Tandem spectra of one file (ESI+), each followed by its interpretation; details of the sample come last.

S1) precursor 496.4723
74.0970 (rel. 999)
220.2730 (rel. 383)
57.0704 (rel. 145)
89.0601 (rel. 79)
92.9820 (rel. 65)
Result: Ion formula C31H62NO3+; adduct and structure open. It comes off at 6.4 min.
Peaks:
  57.0704 C4H9+
  74.0970 C4H12N+

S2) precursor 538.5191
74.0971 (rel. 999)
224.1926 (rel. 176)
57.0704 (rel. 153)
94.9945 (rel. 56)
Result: Ion formula C34H68NO3+; adduct and structure open. It comes off at 6.6 min.
Peaks:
  57.0704 C4H9+
  74.0971 C4H12N+

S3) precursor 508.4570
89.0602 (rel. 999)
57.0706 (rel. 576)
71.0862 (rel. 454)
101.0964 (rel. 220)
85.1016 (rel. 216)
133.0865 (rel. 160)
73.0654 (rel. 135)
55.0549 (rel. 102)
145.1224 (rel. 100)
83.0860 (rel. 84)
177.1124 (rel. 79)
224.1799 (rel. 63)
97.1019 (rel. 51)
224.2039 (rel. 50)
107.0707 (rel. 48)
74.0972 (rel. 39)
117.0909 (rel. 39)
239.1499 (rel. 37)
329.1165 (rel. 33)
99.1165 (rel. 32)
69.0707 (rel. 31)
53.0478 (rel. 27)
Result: Ion C28H62NO6+, likely [M+NH4]+ of C28H58O6; structure open. Class: Organooxygen compounds. It comes off at 6.6 min.
Peaks:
  55.0549 C4H7+
  57.0706 C4H9+
  71.0862 C5H11+
  73.0654 C4H9O+
  83.0860 C6H11+
  85.1016 C6H13+
  97.1019 C7H13+
  101.0964 C6H13O+
  107.0707 C4H11O3+
  145.1224 C8H17O2+
Possible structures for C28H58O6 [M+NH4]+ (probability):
  2-[2-[2-[2-(2-octadecoxyethoxy)ethoxy]ethoxy]ethoxy]ethanol, CCCCCCCCCCCCCCCCCCOCCOCCOCCOCCOCCO, p=0.49
  something else, p=0.51

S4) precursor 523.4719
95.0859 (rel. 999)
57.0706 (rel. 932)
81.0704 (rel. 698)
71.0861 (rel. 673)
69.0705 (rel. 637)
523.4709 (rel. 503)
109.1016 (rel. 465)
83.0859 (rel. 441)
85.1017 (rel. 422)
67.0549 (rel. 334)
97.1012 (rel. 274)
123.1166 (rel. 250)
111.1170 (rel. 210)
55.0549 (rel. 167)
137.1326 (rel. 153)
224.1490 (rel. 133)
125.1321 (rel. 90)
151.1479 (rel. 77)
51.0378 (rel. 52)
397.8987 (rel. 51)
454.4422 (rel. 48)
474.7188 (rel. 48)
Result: Ion formula C33H63O4+; adduct and structure open. It comes off at 8.2 min.
Peaks:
  55.0549 C4H7+
  57.0706 C4H9+
  67.0549 C5H7+
  69.0705 C5H9+
  71.0861 C5H11+
  81.0704 C6H9+
  83.0859 C6H11+
  85.1017 C6H13+
  95.0859 C7H11+
  97.1012 C7H13+
  109.1016 C8H13+
  111.1170 C8H15+
  123.1166 C9H15+
  125.1321 C9H17+
  137.1326 C10H17+
  151.1479 C11H19+
  523.4709 C33H63O4+ (precursor)

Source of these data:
The study covers: Botrytis cinerea, Bacillus subtilis
Mass spectrometer: Q Exactive HF
Method: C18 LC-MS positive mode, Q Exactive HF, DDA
Study: Botrytis-Bacillus - Interaction
Accession: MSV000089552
